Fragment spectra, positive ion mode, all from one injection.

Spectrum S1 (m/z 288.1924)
143.118	100	C7H15N2O+
72.081	64	C4H10N+
171.113	38	C8H15N2O2+
261.054	14
144.122	8
105.070	8	C8H9+
86.097	6	C5H12N+
118.086	6	C5H12NO2+
84.081	4	C5H10N+
70.065	4	C4H8N+
279.065	3
172.117	3
130.086	3
217.155	3
73.084	3
147.113	2
217.065	2
84.045	2
Interpretation: Ion C13H26N3O4+, likely [M+H]+ of C13H25N3O4; structure open. Confidence 0.96. It comes off at 1.0 min.
Possible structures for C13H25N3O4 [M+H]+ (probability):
  0.35 Ala-Val-Val, CC(N)C(=O)NC(C(=O)NC(C(=O)O)C(C)C)C(C)C
  0.04 Val-Ala-Val, CC(NC(=O)C(N)C(C)C)C(=O)NC(C(=O)O)C(C)C
  0.61 none of these

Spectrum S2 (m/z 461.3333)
72.081	100	C4H10N+
231.171	71	C11H23N2O3+
86.097	51	C5H12N+
132.102	13	C6H14NO2+
185.165	8	C10H21N2O+
232.174	8
73.084	4
70.066	4	C4H8N+
55.055	4
116.071	3
84.045	3
87.100	3
201.124	3
173.129	3
229.155	2
74.060	2
Interpretation: Ion formula C22H45N4O6+; adduct and structure open. Class: Carboxylic acids and derivatives. Confidence 0.98. It comes off at 0.9 min.

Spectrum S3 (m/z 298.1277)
280.118	100	C14H18NO5+ loss of H2O
234.113	96	C13H16NO3+ loss of CH2O2 + H2O
262.107	57	C14H16NO4+ loss of 2 H2O
120.081	50
132.081	43	C9H10N+
131.058	21
281.121	19
178.086	18	C10H12NO2+
235.116	16
216.102	15	C13H14NO2+ loss of CH6O4
252.123	13	C13H18NO4+ loss of CH2O2
91.054	13	C7H7+
198.091	13	C13H12NO+
144.081	12	C10H10N+
166.086	12	C9H12NO2+
156.081	11	C11H10N+
136.062	9
263.111	9
Interpretation: Level 3: related to the [M+H]+ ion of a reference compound, O=CC(NC(Cc1ccccc1)C(=O)O)C(O)C(O)C(O)CO, with -CH2O (-30.0106 Da). (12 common, 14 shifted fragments) So [M+H]+ of C14H19NO6. Treat the relationship as a lead only. It comes off at 0.6 min.

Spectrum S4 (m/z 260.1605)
86.097	100	C5H12N+
242.150	59	C11H20N3O3+ loss of H2O
197.129	46	C10H17N2O2+ loss of CH5NO2
83.061	28	C4H7N2+
84.045	26	C4H6NO+
143.118	23	C7H15N2O+
157.134	22	C8H17N2O+
243.134	20	C11H19N2O4+ loss of NH3
132.102	20	C6H14NO2+
129.066	15	C5H9N2O2+
196.145	14	C10H18N3O+ loss of CH2O2 + H2O
171.113	7	C8H15N2O2+ loss of C3H7NO2
84.081	7	C5H10N+
243.154	6
198.132	6
87.100	6
101.071	6	C4H9N2O+
185.129	5	C9H17N2O2+ loss of C2H5NO2
Interpretation: Ion C11H22N3O4+, likely [M+H]+ of C11H21N3O4; structure open. Confidence 0.98. It comes off at 0.5 min.
Possible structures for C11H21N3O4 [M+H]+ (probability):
  0.10 Gln-Ile, CCC(C)C(NC(=O)C(N)CCC(N)=O)C(=O)O
  0.06 Gln-Leu, CC(C)CC(NC(=O)C(N)CCC(N)=O)C(=O)O
  0.84 none of these

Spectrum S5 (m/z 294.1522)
276.144	100	C12H22NO6+ loss of H2O
120.081	87
84.081	78	C5H10N+
147.077	62
230.139	52	C11H20NO4+ loss of CH2O2 + H2O
258.134	48	C12H20NO5+ loss of 2 H2O
130.050	36	C5H8NO3+
86.097	35	C5H12N+
210.113	26	C11H16NO3+ loss of CH8O4
129.102	25
132.102	21	C6H14NO2+
277.149	17
88.039	17	C3H6NO2+
84.045	15	C4H6NO+
248.150	13	C11H22NO5+ loss of CH2O2
72.081	12	C4H10N+
136.076	11	C8H10NO+
144.102	11	C7H14NO2+
Interpretation: Ion C12H24NO7+, likely [M+H]+ of C12H23NO7; structure open. Class: Carboxylic acids and derivatives. Confidence 0.93. It comes off at 0.5 min.
Possible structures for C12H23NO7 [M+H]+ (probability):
  0.07 CC(C)CC(NC(C=O)C(O)C(O)C(O)CO)C(=O)O
  0.06 CC(C)CC(NCC(=O)C(O)C(O)C(O)CO)C(=O)O
  0.87 none of these

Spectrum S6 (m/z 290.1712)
86.097	100	C5H12N+
145.097	76	C6H13N2O2+
173.092	52	C7H13N2O3+
72.081	51	C4H10N+
152.057	46
136.062	43
74.060	33	C3H8NO+
143.118	31	C7H15N2O+
159.077	27	C6H11N2O3+
100.076	22	C5H10NO+
187.144	22	C9H19N2O2+
118.086	20	C5H12NO2+
272.160	15	C12H22N3O4+ loss of H2O
120.066	13
84.081	13	C5H10N+
157.134	13	C8H17N2O+
101.071	13	C4H9N2O+
171.113	12	C8H15N2O2+
Interpretation: Ion C12H24N3O5+, likely [M+H]+ of C12H23N3O5; structure open. Confidence 1.00. It comes off at 0.5 min.

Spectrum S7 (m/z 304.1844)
145.097	100	C6H13N2O2+
173.092	64	C7H13N2O3+
86.097	43	C5H12N+
132.102	30	C6H14NO2+
74.060	29	C3H8NO+
100.076	20	C5H10NO+
245.128	15
101.071	14	C4H9N2O+
116.071	13	C5H10NO2+
127.087	10	C6H11N2O+
203.139	9	C9H19N2O3+
70.066	8	C4H8N+
72.081	7	C4H10N+
233.150	7	C10H21N2O4+ loss of C3H5NO
84.081	6	C5H10N+
146.101	6
174.096	6
113.071	6	C5H9N2O+
Interpretation: Ion C13H26N3O5+, likely [M+H]+ of C13H25N3O5; structure open. Class: Polypeptides. Confidence 0.98. It comes off at 1.1 min.
Possible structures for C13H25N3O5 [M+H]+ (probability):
  0.11 Ala-Thr-Leu, CC(C)CC(NC(=O)C(NC(=O)C(C)N)C(C)O)C(=O)O
  0.06 Thr-Ala-Leu, CC(C)CC(NC(=O)C(C)NC(=O)C(N)C(C)O)C(=O)O
  0.04 Ala-Thr-Ile, CCC(C)C(NC(=O)C(NC(=O)C(C)N)C(C)O)C(=O)O
  0.79 none of these

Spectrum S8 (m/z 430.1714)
280.118	100	C14H18NO5+
234.113	37	C13H16NO3+
262.107	23	C14H16NO4+
120.081	18
281.121	18
70.066	15	C4H8N+
73.029	15	C3H5O2+
132.081	11	C9H10N+
86.097	9	C5H12N+
166.086	9	C9H12NO2+
412.161	9	C19H26NO9+ loss of H2O
178.086	8	C10H12NO2+
252.123	8	C13H18NO4+
57.034	6	C3H5O+
72.081	6	C4H10N+
216.103	5	C13H14NO2+
84.081	5	C5H10N+
131.058	5
Interpretation: Ion C19H28NO10+, likely [M+H]+ of C19H27NO10; structure open. Class: Carboxylic acids and derivatives. Confidence 0.98. It comes off at 0.6 min.

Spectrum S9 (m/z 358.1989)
86.097	100	C5H12N+
70.066	97	C4H8N+
132.102	42	C6H14NO2+
181.097	35	C9H13N2O2+
209.092	28	C10H13N2O3+
116.071	27	C5H10NO2+
245.114	27	C10H17N2O5+
72.081	16	C4H10N+
84.081	15	C5H10N+
84.045	14	C4H6NO+
129.103	11	C6H13N2O+
187.108	10	C8H15N2O3+
185.165	8	C10H21N2O+
339.204	8
155.082	7	C7H11N2O2+
199.180	7	C11H23N2O+
229.155	7	C11H21N2O3+
215.140	7	C10H19N2O3+
Interpretation: Ion C16H28N3O6+, likely [M+H]+ of C16H27N3O6; structure open. Class: Carboxylic acids and derivatives. Confidence 0.97. It comes off at 1.2 min.
Possible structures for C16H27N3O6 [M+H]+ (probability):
  0.12 Pro-Glu-Ile, CCC(C)C(NC(=O)C(CCC(=O)O)NC(=O)C1CCCN1)C(=O)O
  0.03 Glu-Ile-Pro, CCC(C)C(NC(=O)C(N)CCC(=O)O)C(=O)N1CCCC1C(=O)O
  0.85 none of these

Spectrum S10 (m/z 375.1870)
86.097	100	C5H12N+
102.055	59	C4H8NO2+
132.102	51	C6H14NO2+
216.098	50	C8H14N3O4+
84.045	47	C4H6NO+
244.093	44	C9H14N3O5+
226.083	40	C9H12N3O4+
87.055	34	C3H7N2O+
181.061	33	C8H9N2O3+
199.071	33	C8H11N2O4+
217.082	21	C8H13N2O5+
116.071	19	C5H10NO2+
157.061	16	C6H9N2O3+
185.056	16	C7H9N2O4+
294.144	15	C14H20N3O4+ loss of CH7NO3
72.081	15	C4H10N+
243.134	15	C11H19N2O4+
169.061	15	C7H9N2O3+
Interpretation: Ion C15H27N4O7+, likely [M+H]+ of C15H26N4O7; structure open. Confidence 0.99. It comes off at 1.0 min.
Possible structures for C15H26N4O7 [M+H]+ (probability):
  0.09 Asn-Glu-Ile, CCC(C)C(NC(=O)C(CCC(=O)O)NC(=O)C(N)CC(N)=O)C(=O)O
  0.06 Asn-Glu-Leu, CC(C)CC(NC(=O)C(CCC(=O)O)NC(=O)C(N)CC(N)=O)C(=O)O
  0.85 none of these

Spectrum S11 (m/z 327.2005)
89.060	100	C4H9O2+ (*CCOCCO)
133.086	45	C6H13O3+ (*CCOCCOCCO)
283.176	19	C12H27O7+ loss of C2H4O
177.112	14	C8H17O4+ (*CCOCCOCCOCCO)
87.044	6	C4H7O2+
73.029	6	C3H5O2+
98.984	5
239.147	3
281.901	3
256.269	3
102.984	3
185.131	2
Interpretation: Best structure, with high confidence: heptaethylene glycol, OCCOCCOCCOCCOCCOCCOCCO (C14H30O8, [M+H]+). Confidence 0.99. It comes off at 0.1 min.
Possible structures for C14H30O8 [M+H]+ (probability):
  0.99 heptaethylene glycol, OCCOCCOCCOCCOCCOCCOCCO
  0.01 none of these

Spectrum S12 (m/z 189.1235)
86.097	100	C5H12N+
132.102	77	C6H14NO2+ loss of C2H3NO
143.118	49	C7H15N2O+ loss of CH2O2
87.100	6
133.105	5
129.102	5	C6H13N2O+ loss of C2H4O2
72.081	5	C4H10N+
189.124	4	C8H17N2O3+ (precursor)
144.122	4
Interpretation: Ion formula C8H17N2O3+; adduct and structure open. Class: Carboxylic acids and derivatives. Confidence 1.00. It comes off at 0.7 min.

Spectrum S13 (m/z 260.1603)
86.097	100	C5H12N+
132.102	78	C6H14NO2+
189.124	29	C8H17N2O3+ loss of C3H5NO
84.045	19	C4H6NO+
143.118	16	C7H15N2O+
129.066	15
198.113	11
101.071	10
130.050	9	C5H8NO3+
244.118	7
72.081	6	C4H10N+
84.081	6	C5H10N+
136.076	5
183.113	4
120.081	4
70.065	4	C4H8N+
147.113	4	C6H15N2O2+
102.055	4	C4H8NO2+
Interpretation: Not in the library, but it fragments like Gly-Ile (CCC(C)C(NC(=O)CN)C(=O)O) offset by +71.0371 = +C3H5NO. 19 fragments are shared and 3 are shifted. That gives C11H21N3O4 ([M+H]+). Likely change: an alanine-size residue added. Treat the relationship as a lead only. It comes off at 1.1 min.

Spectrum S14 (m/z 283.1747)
89.060	100	C4H9O2+ (*CCOCCO)
133.086	50	C6H13O3+ (*CCOCCOCCO)
239.149	43	C10H23O6+ loss of C2H4O
73.029	10
87.044	8	C4H7O2+
177.112	8	C8H17O4+ (*CCOCCOCCOCCO)
283.174	3	C12H27O7+ (precursor)
195.124	3	C8H19O5+ (*OCCOCCOCCOCCO)
111.117	2
134.089	2
74.097	2
149.133	2
Interpretation: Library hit: Hexaethylene glycol; C12H26O7; [M+H]+; OCCOCCOCCOCCOCCOCCO. No standard was run, so an isomer is possible. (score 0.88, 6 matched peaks) Co-elutes with S11, which gives this ion as a fragment: possibly formed in the source. It comes off at 0.1 min.

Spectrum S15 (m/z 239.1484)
89.060	100	C4H9O2+
133.086	51	C6H13O3+
195.123	40	C8H19O5+ loss of C2H4O
73.029	11	C3H5O2+
105.033	9	C7H5O+
163.076	4
84.960	4
71.086	4
239.150	3	C10H23O6+ (precursor)
107.070	3
95.086	3
90.063	3
151.096	3
214.923	3
147.116	3
228.916	2
Interpretation: Ion formula C10H23O6+; adduct and structure open. May be an in-source fragment. Confidence 1.00. It comes off at 0.0 min.

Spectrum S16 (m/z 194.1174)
194.118	100	C11H16NO2+ (precursor)
135.044	52	C8H7O2+ loss of C3H9N
89.060	28
58.066	17	C3H8N+
133.086	9
177.055	9
170.973	6
136.048	5
145.028	4
153.028	4
171.038	4
188.924	3
107.049	2	C7H7O+ loss of C4H9NO
142.979	2
149.060	2	C9H9O2+ loss of C2H7N
91.054	2
141.970	2
76.039	1
Interpretation: Ion formula C11H16NO2+; adduct and structure open. Confidence 0.93. It comes off at 0.0 min.
Possible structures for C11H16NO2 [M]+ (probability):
  0.10 (4-carboxyphenyl)methyl-trimethylazanium, C[N+](C)(C)Cc1ccc(C(=O)O)cc1
  0.90 none of these

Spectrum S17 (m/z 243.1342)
86.097	100	C5H12N+
197.129	72	C10H17N2O2+ loss of CH2O2
84.045	62	C4H6NO+
132.102	47	C6H14NO2+
129.066	29	C5H9N2O2+
83.061	28
70.066	15	C4H8N+
84.081	14	C5H10N+
243.133	13	C11H19N2O4+ (precursor)
225.160	12
127.050	11
196.145	9
198.132	9
129.102	7
69.070	7	C5H9+
72.081	7	C4H10N+
87.100	5
130.086	4	C6H12NO2+
Interpretation: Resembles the [M+H]+ spectrum of Pyroglutamylvaline (CC(C)C(NC(=O)C1CCC(=O)N1)C(=O)O, m/z 229.1183); the precursor differs by +CH2. (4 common, 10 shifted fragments) Ion C11H19N2O4+, neutral C11H18N2O4. The link is tentative. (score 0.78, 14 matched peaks). It comes off at 0.6 min.

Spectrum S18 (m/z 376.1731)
72.081	100	C4H10N+
86.097	45	C5H12N+
70.066	32	C4H8N+
189.124	24	C8H17N2O3+
132.102	23	C6H14NO2+
143.118	21	C7H15N2O+
159.077	20	C6H11N2O3+
217.082	20	C8H13N2O5+
141.066	17	C6H9N2O2+
187.072	15	C7H11N2O4+
116.071	14	C5H10NO2+
167.082	14	C8H11N2O2+
102.055	13	C4H8NO2+
84.045	13	C4H6NO+
245.075	12
84.081	11	C5H10N+
217.155	10	C10H21N2O3+
240.134	10	C11H18N3O3+
Interpretation: Ion C15H26N3O8+, likely [M+H]+ of C15H25N3O8; structure open. Confidence 0.91. It comes off at 1.2 min.

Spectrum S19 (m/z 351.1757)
267.134	100	C13H19N2O4+ loss of CH8O4
297.144	50	C14H21N2O5+ loss of 3 H2O
221.129	29	C12H17N2O2+
315.155	24	C14H23N2O6+ loss of 2 H2O
86.097	23	C5H12N+
268.137	17
251.139	14	C13H19N2O3+
132.102	14	C6H14NO2+
136.076	14	C8H10NO+
189.124	11	C8H17N2O3+
70.065	11	C4H8N+
108.044	11	C6H6NO+
72.081	10	C4H10N+
143.118	10	C7H15N2O+
120.081	9
298.147	9
147.077	9	C5H11N2O3+
156.066	8	C7H10NO3+
Interpretation: Ion C14H27N2O8+, likely [M+H]+ of C14H26N2O8; structure open. Confidence 0.94. It comes off at 0.7 min.

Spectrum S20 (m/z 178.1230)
178.123	100	C11H16NO+ (precursor)
119.049	46	C8H7O+ loss of C3H9N
58.066	20	C3H8N+
120.081	17
91.054	11	C7H7+ loss of C4H9NO
73.029	8
104.053	6
130.050	6
128.951	6
120.053	4
56.050	3	C3H6N+
146.961	3
133.032	3
84.045	3	C4H6NO+ loss of C7H10
105.033	3	C7H5O+ loss of C4H11N
84.081	3	C5H10N+ loss of C6H6O
149.012	3
61.011	2
Interpretation: Ion formula C11H16NO+; adduct and structure open. Confidence 1.00. It comes off at 0.9 min.
Possible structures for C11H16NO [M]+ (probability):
  0.42 trimethyl(phenacyl)azanium, C[N+](C)(C)CC(=O)c1ccccc1
  0.58 none of these

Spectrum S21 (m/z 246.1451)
166.086	100	C9H12NO2+ loss of CH8N2O2
212.092	93
86.097	85	C5H12N+
141.102	72	C7H13N2O+
187.108	63	C8H15N2O3+ loss of C2H5NO
132.102	56	C6H14NO2+
87.055	52	C3H7N2O+
201.124	49	C9H17N2O3+ loss of CH3NO
229.118	42	C10H17N2O4+ loss of NH3
88.039	25	C3H6NO2+
200.140	24	C9H18N3O2+ loss of CH2O2
69.070	23	C5H9+
110.024	22	C5H4NO2+
183.113	19	C9H15N2O2+ loss of CH5NO2
116.071	14	C5H10NO2+
98.024	12	C4H4NO2+
155.118	11	C8H15N2O+ loss of C2H5NO3
213.095	10
Interpretation: Ion C10H20N3O4+, likely [M+H]+ of C10H19N3O4; structure open. Class: Carboxylic acids and derivatives. Confidence 0.98. It comes off at 0.6 min.
Possible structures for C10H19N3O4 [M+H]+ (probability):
  0.18 Asparaginyl-Isoleucine, CCC(C)C(NC(=O)C(N)CC(N)=O)C(=O)O
  0.04 Asn-Leu, CC(C)CC(NC(=O)C(N)CC(N)=O)C(=O)O
  0.78 none of these

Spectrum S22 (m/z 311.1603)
311.160	100	C15H23N2O5+ (precursor)
166.086	33	C9H12NO2+
120.081	33
84.081	24	C5H10N+
140.071	22	C7H10NO2+
60.045	13	C2H6NO+
130.086	12	C6H12NO2+
223.108	10	C11H15N2O3+ loss of C4H8O2
117.066	10	C4H9N2O2+
145.061	9	C5H9N2O3+
86.097	8	C5H12N+
70.066	8	C4H8N+
126.091	6	C7H12NO+
199.069	6
269.149	5	C13H21N2O4+ loss of C2H2O
177.102	5	C10H13N2O+
169.134	5	C9H17N2O+
72.081	5	C4H10N+
Interpretation: Ion C15H23N2O5+, likely [M+H]+ of C15H22N2O5; structure open. Confidence 0.74. It comes off at 1.2 min.

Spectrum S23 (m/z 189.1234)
86.097	100	C5H12N+
143.118	74	C7H15N2O+ loss of CH2O2
132.102	52	C6H14NO2+ loss of C2H3NO
75.056	24	C2H7N2O+
144.122	6
87.100	6
69.070	5	C5H9+
133.105	3
189.124	3	C8H17N2O3+ (precursor)
Interpretation: Ion C8H17N2O3+, likely [M+H]+ of C8H16N2O3; structure open. Class: Carboxylic acids and derivatives. Confidence 0.97. It comes off at 0.6 min.
Possible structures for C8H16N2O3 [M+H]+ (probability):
  0.15 Gly-Ile, CCC(C)C(NC(=O)CN)C(=O)O
  0.12 Gly-Leu, CC(C)CC(NC(=O)CN)C(=O)O
  0.73 none of these

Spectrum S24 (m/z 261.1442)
197.129	100	C10H17N2O2+ loss of CH2O2 + H2O
132.102	97	C6H14NO2+
86.097	96	C5H12N+
243.134	75	C11H19N2O4+ loss of H2O
84.045	65	C4H6NO+
102.055	17	C4H8NO2+
198.132	13
129.066	12	C5H9N2O2+
244.137	11
141.066	9	C6H9N2O2+
225.124	8	C11H17N2O3+ loss of 2 H2O
242.150	8
133.105	8
101.071	7	C4H9N2O+
143.118	7	C7H15N2O+
87.100	5
83.061	3
85.048	3
Interpretation: Ion C11H21N2O5+, likely [M+H]+ of C11H20N2O5; structure open. Class: Carboxylic acids and derivatives. Confidence 0.99. It comes off at 0.7 min.
Possible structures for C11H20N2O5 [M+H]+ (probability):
  0.43 glutamylisoleucine, CCC(C)C(NC(=O)C(N)CCC(=O)O)C(=O)O
  0.03 Glu-Leu, CC(C)CC(NC(=O)C(N)CCC(=O)O)C(=O)O
  0.03 gamma-Glu-Ile, CCC(C)C(NC(=O)CCC(N)C(=O)O)C(=O)O
  0.51 none of these

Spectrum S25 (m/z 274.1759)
129.102	100	C6H13N2O+
72.081	43	C4H10N+
157.097	24	C7H13N2O2+
118.086	13	C5H12NO2+
130.106	7
86.097	4	C5H12N+
128.107	3
143.118	2
84.081	2
158.101	2
73.084	2
Interpretation: Ion C12H24N3O4+, likely [M+H]+ of C12H23N3O4; structure open. Confidence 1.00. It comes off at 0.9 min.
Possible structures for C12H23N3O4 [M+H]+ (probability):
  0.45 Gly-Val-Val, CC(C)C(NC(=O)C(NC(=O)CN)C(C)C)C(=O)O
  0.05 Val-Gly-Val, CC(C)C(N)C(=O)NCC(=O)NC(C(=O)O)C(C)C
  0.50 none of these

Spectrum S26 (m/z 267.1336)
74.060	100	C3H8NO+
166.086	55	C9H12NO2+ (*NC(Cc1ccccc1)C(=O)O)
120.081	33
267.134	14	C13H19N2O4+ (precursor)
221.129	9	C12H17N2O2+ loss of CH2O2
56.050	8	C3H6N+
167.090	5
249.123	5	C13H17N2O3+ loss of H2O
58.066	4	C3H8N+
84.045	3	C4H6NO+
75.064	3
121.084	3
203.118	2	C12H15N2O+ loss of CH2O2 + H2O
Interpretation: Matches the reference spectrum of H-Thr-Phe-OH. Formula C13H18N2O4, ion [M+H]+, structure CC(O)C(N)C(=O)NC(Cc1ccccc1)C(=O)O. It comes off at 1.1 min.

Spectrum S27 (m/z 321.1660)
267.134	100	C13H19N2O4+ loss of 3 H2O
221.129	49	C12H17N2O2+
86.097	36	C5H12N+
108.044	23	C6H6NO+
268.137	16
85.040	16	C3H5N2O+
116.071	15	C5H10NO2+
132.102	15	C6H14NO2+
189.088	15	C7H13N2O4+
161.092	14	C6H13N2O3+
70.065	13	C4H8N+
110.071	12
84.081	11	C5H10N+
159.092	11	C10H11N2+
74.060	11	C3H8NO+
72.081	10	C4H10N+
143.118	10	C7H15N2O+
143.082	9	C6H11N2O2+
Interpretation: Ion C13H25N2O7+, likely [M+H]+ of C13H24N2O7; structure open. Confidence 0.93. It comes off at 0.9 min.

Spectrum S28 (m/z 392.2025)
149.023	100	C8H5O3+
86.097	90	C5H12N+
132.102	67	C6H14NO2+
203.139	64	C9H19N2O3+
70.065	24	C4H8N+
221.129	24
243.134	18	C11H19N2O4+
71.086	17	C5H11+
187.144	16	C9H19N2O2+
338.171	15	C16H24N3O5+ loss of 3 H2O
157.134	13	C8H17N2O+
180.066	12	C9H10NO3+
167.034	12	C8H7O4+
57.070	12	C4H9+
143.118	12	C7H15N2O+
150.027	11
189.123	11	C8H17N2O3+
197.129	11	C10H17N2O2+
Interpretation: Ion formula C16H30N3O8+; adduct and structure open. Another ion of the same compound would help confirm this. Confidence 0.92. It comes off at 0.7 min.

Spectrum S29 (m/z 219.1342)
60.045	100	C2H6NO+
132.102	93	C6H14NO2+ loss of C3H5NO2
173.129	88	C8H17N2O2+ loss of CH2O2
86.097	86	C5H12N+
219.134	19	C9H19N2O4+ (precursor)
72.081	10	C4H10N+
201.124	9	C9H17N2O3+ loss of H2O
87.055	9	C3H7N2O+
174.132	9
128.107	8	C7H14NO+ loss of C2H5NO3
133.105	7
73.084	5
87.100	5
105.066	4	C3H9N2O2+
69.070	2	C5H9+
61.048	2
Interpretation: Neutral formula C9H18N2O4 ([M+H]+); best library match Serylleucine, SMILES CC(C)CC(NC(=O)C(N)CO)C(=O)O. A positional isomer or stereoisomer could give the same spectrum. Compound class: Organic acids and derivatives > Carboxylic acids and derivatives. It comes off at 0.5 min.

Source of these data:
Sample origin: Mus musculus
Acquired on: Q Exactive
Method: C18 UHPLC, Q Exactive, positive mode
Material: feces
Strain: C57BL/6N
Project: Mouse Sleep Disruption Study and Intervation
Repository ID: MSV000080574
